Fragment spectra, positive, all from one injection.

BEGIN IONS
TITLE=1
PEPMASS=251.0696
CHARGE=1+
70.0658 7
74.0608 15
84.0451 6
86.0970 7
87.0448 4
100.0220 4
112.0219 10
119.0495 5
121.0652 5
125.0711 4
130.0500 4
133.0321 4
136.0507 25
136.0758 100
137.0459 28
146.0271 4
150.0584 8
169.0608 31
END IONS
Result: Assigned ions: 169.0608 C7H9N2O3+, 150.0584 C5H12NO2S+, 136.0758 C8H10NO+, 112.0219 C5H6NS+, 74.0608 C3H8NO+, 70.0658 C4H8N+. C8H15N2O5S+; most likely C8H14N2O5S as [M+H]+. No structure assigned. Likely class: Carboxylic acids and derivatives. (p = 0.95). Elutes at 22 s.

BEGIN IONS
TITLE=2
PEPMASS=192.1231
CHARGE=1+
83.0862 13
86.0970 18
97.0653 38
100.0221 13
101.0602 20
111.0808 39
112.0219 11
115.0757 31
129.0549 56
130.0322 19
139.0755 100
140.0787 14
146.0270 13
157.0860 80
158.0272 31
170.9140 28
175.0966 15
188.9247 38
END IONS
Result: C8H18NO4+; most likely C8H14O4 as [M+NH4]+. No structure assigned. (p = 0.94). Elutes at 29 s.

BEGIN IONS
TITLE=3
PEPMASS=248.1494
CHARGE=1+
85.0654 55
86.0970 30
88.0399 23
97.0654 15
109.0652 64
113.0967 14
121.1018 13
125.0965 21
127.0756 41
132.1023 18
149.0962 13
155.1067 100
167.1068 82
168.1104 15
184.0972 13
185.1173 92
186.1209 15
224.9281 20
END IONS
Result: Fragment formulas: 185.1173 C10H17O3+, 155.1067 C9H15O2+. Ion formula C11H22NO5+; adduct and structure open. (p = 0.99). Elutes at 45 s.

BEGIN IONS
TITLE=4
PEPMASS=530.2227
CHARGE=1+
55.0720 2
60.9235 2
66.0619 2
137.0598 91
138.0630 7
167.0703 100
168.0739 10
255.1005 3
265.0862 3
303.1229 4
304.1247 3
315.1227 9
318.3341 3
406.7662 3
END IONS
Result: C24H36NO12+; most likely C24H32O12 as [M+NH4]+. No structure assigned. (p = 0.99). Elutes at 71 s.

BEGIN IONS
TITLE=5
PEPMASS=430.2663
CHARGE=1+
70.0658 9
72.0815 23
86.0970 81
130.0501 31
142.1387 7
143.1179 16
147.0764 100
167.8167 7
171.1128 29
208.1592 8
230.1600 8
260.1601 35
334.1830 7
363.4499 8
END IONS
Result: Fragments: 147.0764 C5H11N2O3+, 86.0970 C5H12N+. C19H36N5O6+; most likely C19H35N5O6 as [M+H]+. No structure assigned. (p = 0.95). Elutes at 75 s.
Structure candidates for C19H35N5O6 [M+H]+, most likely first: CC(C)CC(NC(=O)C(NC(=O)C(C)N)C(C)C)C(=O)NC(CCC(N)=O)C(=O)O (in silico): 0.09; CCC(C)C(NC(=O)C(NC(=O)C(C)N)C(C)C)C(=O)NC(CCC(N)=O)C(=O)O (in silico): 0.03; not listed: 0.88

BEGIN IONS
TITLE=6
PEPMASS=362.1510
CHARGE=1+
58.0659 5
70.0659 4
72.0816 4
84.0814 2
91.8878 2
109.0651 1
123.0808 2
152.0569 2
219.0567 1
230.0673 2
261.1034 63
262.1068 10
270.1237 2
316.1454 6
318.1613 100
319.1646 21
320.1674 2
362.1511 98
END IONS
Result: Main product ions: 318.1613 C17H21FN3O2+, 58.0659 C3H8N+. Levofloxacin, CC1COc2c(N3CCN(C)CC3)c(F)cc3c(=O)c(C(=O)O)cn1c23; C18H20FN3O4, [M+H]+. No standard was run. (p = 0.91). Elutes at 149 s.
Structure candidates for C18H20FN3O4 [M+H]+, most likely first: Levofloxacin, CC1COc2c(N3CCN(C)CC3)c(F)cc3c(=O)c(C(=O)O)cn1c23: 0.91; not listed: 0.09

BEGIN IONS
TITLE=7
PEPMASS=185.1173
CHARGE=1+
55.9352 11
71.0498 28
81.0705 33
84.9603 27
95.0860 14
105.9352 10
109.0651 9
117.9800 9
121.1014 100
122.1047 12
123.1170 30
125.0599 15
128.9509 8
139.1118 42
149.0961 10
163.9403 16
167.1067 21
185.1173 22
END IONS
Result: Fragments: 139.1118 C9H15O+, 123.1170 C9H15+, 121.1014 C9H13+, 81.0705 C6H9+. Ion formula C10H17O3+; adduct and structure open. (p = 1.00). Elutes at 151 s.

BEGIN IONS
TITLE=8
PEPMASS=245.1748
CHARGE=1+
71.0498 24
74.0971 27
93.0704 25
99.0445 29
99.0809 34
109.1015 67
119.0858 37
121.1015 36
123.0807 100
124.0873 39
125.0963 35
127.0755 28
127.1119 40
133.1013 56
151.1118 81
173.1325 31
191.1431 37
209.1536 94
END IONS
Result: Fragment formulas: 209.1536 C13H21O2+, 151.1118 C10H15O+, 123.0807 C8H11O+. C13H25O4+; most likely C13H24O4 as [M+H]+. No structure assigned. (p = 0.92). Elutes at 162 s.

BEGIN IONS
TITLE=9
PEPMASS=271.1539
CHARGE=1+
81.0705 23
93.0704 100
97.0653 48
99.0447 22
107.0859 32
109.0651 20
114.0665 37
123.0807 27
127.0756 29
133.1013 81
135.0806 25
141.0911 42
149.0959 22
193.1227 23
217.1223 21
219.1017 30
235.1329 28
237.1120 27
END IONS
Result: Main product ions: 219.1017 C13H15O3+, 141.0911 C8H13O2+, 133.1013 C10H13+, 107.0859 C8H11+, 97.0653 C6H9O+, 93.0704 C7H9+. C14H23O5+; most likely C14H22O5 as [M+H]+. No structure assigned. (p = 0.90). Elutes at 163 s.

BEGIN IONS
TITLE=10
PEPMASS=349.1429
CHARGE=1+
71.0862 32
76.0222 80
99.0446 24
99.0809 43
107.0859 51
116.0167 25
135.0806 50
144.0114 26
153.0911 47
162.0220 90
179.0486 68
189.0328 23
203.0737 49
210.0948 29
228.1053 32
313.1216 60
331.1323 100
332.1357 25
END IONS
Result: C14H25N2O6S+; most likely C14H24N2O6S as [M+H]+. No structure assigned. (p = 0.89). Elutes at 169 s.
Structure candidates for C14H24N2O6S [M+H]+, most likely first: CCCCCC(=O)C(CC(=O)O)SCC(N)C(=O)NCC(=O)O (in silico): 0.10; not listed: 0.90

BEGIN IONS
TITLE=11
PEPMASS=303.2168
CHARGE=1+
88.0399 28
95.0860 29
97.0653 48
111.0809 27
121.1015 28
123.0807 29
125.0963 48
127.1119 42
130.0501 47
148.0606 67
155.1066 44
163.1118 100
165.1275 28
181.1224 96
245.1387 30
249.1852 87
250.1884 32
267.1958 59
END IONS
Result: Peaks explained: 267.1958 C16H27O3+, 249.1852 C16H25O2+, 163.1118 C11H15O+. C16H31O5+; most likely C16H30O5 as [M+H]+. No structure assigned. (p = 0.91). Elutes at 187 s.

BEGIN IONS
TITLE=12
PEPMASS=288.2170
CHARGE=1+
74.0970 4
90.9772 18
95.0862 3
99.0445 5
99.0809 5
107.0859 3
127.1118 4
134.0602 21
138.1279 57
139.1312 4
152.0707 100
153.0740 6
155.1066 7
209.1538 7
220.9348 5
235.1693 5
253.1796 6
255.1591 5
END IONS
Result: Ion formula C15H30NO4+; adduct and structure open. (p = 0.92). Elutes at 216 s.

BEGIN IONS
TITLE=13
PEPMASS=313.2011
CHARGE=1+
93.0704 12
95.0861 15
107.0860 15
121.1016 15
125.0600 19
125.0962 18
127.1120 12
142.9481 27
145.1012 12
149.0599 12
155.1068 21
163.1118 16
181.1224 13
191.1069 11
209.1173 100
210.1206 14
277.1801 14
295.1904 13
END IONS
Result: Fragments: 209.1173 C12H17O3+, 155.1068 C9H15O2+. Ion formula C17H29O5+; adduct and structure open. (p = 0.99). Elutes at 218 s.

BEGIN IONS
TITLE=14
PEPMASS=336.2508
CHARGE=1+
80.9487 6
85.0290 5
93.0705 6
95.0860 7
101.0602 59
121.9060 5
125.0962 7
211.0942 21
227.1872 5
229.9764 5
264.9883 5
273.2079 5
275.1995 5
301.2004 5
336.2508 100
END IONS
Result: Ion formula C18H35NNaO3+; adduct and structure open. Another ion of the same compound would help confirm this. (p = 0.98). Elutes at 246 s.

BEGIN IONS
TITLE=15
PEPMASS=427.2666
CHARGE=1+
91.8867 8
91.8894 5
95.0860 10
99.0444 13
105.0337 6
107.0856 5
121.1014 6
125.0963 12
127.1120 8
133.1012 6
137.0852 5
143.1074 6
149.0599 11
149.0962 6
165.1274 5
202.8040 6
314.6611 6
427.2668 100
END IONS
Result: C21H40NaO7+; most likely C21H40O7 as [M+Na]+. No structure assigned. Another ion of the same compound would help confirm this. (p = 0.91). Elutes at 249 s.

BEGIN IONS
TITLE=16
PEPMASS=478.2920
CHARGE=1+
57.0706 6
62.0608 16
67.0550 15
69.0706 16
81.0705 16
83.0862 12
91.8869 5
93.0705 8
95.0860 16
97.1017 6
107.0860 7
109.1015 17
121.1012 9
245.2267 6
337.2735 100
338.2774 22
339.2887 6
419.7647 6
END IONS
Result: Peaks explained: 109.1015 C8H13+, 95.0860 C7H11+, 81.0705 C6H9+, 69.0706 C5H9+, 67.0550 C5H7+, 62.0608 C2H8NO+. Lipid: LPE 18:2 (C23H44NO7P, [M+H]+). Elutes at 304 s.

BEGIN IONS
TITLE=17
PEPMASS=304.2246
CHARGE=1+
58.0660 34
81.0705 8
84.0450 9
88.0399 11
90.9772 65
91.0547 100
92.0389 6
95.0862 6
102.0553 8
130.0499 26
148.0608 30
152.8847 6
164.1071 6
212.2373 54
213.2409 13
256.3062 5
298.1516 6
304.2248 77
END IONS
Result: Ion formula C17H31NNaO2+; adduct and structure open. Another ion of the same compound would help confirm this. (p = 0.98). Elutes at 305 s.

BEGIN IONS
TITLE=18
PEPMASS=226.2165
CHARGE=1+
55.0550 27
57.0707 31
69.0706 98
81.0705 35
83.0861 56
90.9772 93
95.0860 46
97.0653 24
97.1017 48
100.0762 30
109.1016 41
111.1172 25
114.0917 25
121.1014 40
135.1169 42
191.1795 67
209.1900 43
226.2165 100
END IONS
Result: Peaks explained: 209.1900 C14H25O+, 191.1795 C14H23+, 97.1017 C7H13+, 95.0860 C7H11+, 83.0861 C6H11+, 69.0706 C5H9+. Ion formula C14H28NO+; adduct and structure open. (p = 1.00). Elutes at 323 s.

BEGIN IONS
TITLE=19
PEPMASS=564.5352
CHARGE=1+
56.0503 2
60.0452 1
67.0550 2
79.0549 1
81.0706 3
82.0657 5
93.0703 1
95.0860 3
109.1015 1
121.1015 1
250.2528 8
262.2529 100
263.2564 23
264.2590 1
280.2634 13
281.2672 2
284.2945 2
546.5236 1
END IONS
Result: C36H70NO3+; most likely C36H69NO3 as [M+H]+. No structure assigned. (p = 0.91). Elutes at 387 s.

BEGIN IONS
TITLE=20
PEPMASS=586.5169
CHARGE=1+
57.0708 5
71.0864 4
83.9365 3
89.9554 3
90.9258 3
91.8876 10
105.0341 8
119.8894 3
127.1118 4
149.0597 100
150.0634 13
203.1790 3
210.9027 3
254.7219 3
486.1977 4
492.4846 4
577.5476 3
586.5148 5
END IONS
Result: Lipid Cer 36:2;O2 (C36H69NO3, [M+Na]+); chains and positions are not fixed. Another ion of the same compound would help confirm this. (p = 0.92). Elutes at 428 s.

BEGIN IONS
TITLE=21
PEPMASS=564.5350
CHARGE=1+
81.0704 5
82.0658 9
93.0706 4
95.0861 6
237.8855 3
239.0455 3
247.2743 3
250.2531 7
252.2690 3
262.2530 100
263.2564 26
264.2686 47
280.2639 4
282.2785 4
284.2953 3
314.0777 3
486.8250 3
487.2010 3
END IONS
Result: Assigned ions: 264.2686 C18H34N+, 262.2530 C18H32N+. [M+H]+ of Cer 36:2;O2, C36H69NO3 (rule-based lipid annotation). Sum composition; the individual chains are not resolved. Elutes at 433 s.

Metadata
Source: Homo sapiens
Acquired on: Q Exactive
Study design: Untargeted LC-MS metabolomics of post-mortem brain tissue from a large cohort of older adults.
Material: brain tissue
Project: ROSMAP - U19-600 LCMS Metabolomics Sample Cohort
Tags: brain
